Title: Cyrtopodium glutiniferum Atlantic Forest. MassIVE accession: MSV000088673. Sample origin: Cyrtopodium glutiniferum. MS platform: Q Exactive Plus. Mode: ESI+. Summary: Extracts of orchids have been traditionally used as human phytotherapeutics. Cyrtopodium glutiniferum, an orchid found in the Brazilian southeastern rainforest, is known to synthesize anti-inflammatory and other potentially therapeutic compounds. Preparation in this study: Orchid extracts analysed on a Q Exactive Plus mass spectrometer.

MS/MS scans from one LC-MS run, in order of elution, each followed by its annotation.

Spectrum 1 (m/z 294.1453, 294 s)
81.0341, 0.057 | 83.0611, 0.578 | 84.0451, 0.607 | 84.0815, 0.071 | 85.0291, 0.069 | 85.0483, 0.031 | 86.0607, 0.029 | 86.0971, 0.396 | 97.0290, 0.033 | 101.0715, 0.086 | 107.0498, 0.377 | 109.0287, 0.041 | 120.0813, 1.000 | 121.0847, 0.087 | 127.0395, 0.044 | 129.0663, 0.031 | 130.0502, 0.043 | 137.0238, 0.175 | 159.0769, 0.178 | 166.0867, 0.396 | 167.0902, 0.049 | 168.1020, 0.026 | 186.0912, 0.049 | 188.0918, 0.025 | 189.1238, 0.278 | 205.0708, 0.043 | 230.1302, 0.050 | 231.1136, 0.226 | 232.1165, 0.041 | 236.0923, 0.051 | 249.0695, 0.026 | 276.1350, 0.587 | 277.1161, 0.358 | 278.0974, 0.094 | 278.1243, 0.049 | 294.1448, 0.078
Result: Ion formula C14H20N3O4+; adduct and structure open. Likely class: Carboxylic acids and derivatives.
Peaks: 294.1448 precursor | 276.1350 C14H18N3O3+ | 236.0923 C12H14NO4+ | 231.1136 C13H15N2O2+ | 230.1302 C13H16N3O+ | 189.1238 C8H17N2O3+ | 166.0867 C9H12NO2+ | 159.0769 C6H11N2O3+ | 137.0238 C7H5O3+ | 130.0502 C5H8NO3+ | 127.0395 C6H7O3+ | 120.0813 C8H10N+ | 109.0287 C6H5O2+ | 107.0498 C7H7O+ | 101.0715 C4H9N2O+ | 86.0971 C5H12N+ | 85.0291 C4H5O2+ | 84.0815 C5H10N+ | 84.0451 C4H6NO+ | 83.0611 C4H7N2+ | 81.0341 C5H5O+

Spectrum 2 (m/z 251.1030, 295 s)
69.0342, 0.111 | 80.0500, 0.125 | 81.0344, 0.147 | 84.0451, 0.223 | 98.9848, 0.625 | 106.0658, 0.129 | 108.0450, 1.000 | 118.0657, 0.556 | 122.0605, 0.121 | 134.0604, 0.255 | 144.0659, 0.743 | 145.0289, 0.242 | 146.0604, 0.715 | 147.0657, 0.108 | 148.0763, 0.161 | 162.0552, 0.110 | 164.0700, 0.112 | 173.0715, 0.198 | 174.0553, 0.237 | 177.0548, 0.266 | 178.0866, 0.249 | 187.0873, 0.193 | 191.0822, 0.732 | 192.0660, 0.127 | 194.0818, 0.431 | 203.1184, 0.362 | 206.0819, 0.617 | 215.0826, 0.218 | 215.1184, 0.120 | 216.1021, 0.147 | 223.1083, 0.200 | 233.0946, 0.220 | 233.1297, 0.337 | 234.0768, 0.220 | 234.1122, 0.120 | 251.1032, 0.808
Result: Best ion formula, uncertain: C12H15N2O4+.
Peaks: 251.1032 precursor | 234.0768 C12H12NO4+ | 223.1083 C11H15N2O3+ | 215.0826 C12H11N2O2+ | 206.0819 C11H12NO3+ | 194.0818 C10H12NO3+ | 192.0660 C10H10NO3+ | 191.0822 C10H11N2O2+ | 187.0873 C11H11N2O+ | 178.0866 C10H12NO2+ | 177.0548 C10H9O3+ | 174.0553 C10H8NO2+ | 173.0715 C10H9N2O+ | 162.0552 C9H8NO2+ | 148.0763 C9H10NO+ | 146.0604 C9H8NO+ | 145.0289 C9H5O2+ | 144.0659 C6H10NO3+ | 134.0604 C8H8NO+ | 122.0605 C7H8NO+ | 118.0657 C8H8N+ | 108.0450 C6H6NO+ | 106.0658 C7H8N+ | 84.0451 C4H6NO+ | 81.0344 C5H5O+ | 80.0500 C5H6N+ | 69.0342 C4H5O+

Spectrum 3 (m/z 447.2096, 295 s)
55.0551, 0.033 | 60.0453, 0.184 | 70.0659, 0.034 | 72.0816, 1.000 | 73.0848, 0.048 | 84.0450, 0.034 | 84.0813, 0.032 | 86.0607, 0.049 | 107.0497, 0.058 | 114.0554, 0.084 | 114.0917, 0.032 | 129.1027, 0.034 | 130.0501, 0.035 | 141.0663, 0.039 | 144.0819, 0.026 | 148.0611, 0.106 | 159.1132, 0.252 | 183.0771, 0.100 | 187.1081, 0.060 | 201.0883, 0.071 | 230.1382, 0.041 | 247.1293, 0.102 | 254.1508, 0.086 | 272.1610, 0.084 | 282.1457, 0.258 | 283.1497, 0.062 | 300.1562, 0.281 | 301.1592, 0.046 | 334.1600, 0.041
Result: Likely formula C18H30N4O9 ([M+H]+, ion C18H31N4O9+). Likely class: Carboxylic acids and derivatives.
Peaks: 300.1562 C13H22N3O5+ | 282.1457 C13H20N3O4+ | 272.1610 C12H22N3O4+ | 254.1508 C12H20N3O3+ | 247.1293 C10H19N2O5+ | 201.0883 C8H13N2O4+ | 187.1081 C8H15N2O3+ | 183.0771 C8H11N2O3+ | 159.1132 C7H15N2O2+ | 148.0611 C5H10NO4+ | 114.0554 C5H8NO2+ | 107.0497 C7H7O+ | 86.0607 C4H8NO+ | 72.0816 C4H10N+ | 60.0453 C2H6NO+
Ranked candidates for C18H30N4O9 [M+H]+: CC(=O)NC(C)C(=O)NC(CO)C(=O)NC(C(=O)NC(CCC(=O)O)C(=O)O)C(C)C (in silico) (0.14) | none of these (0.86)
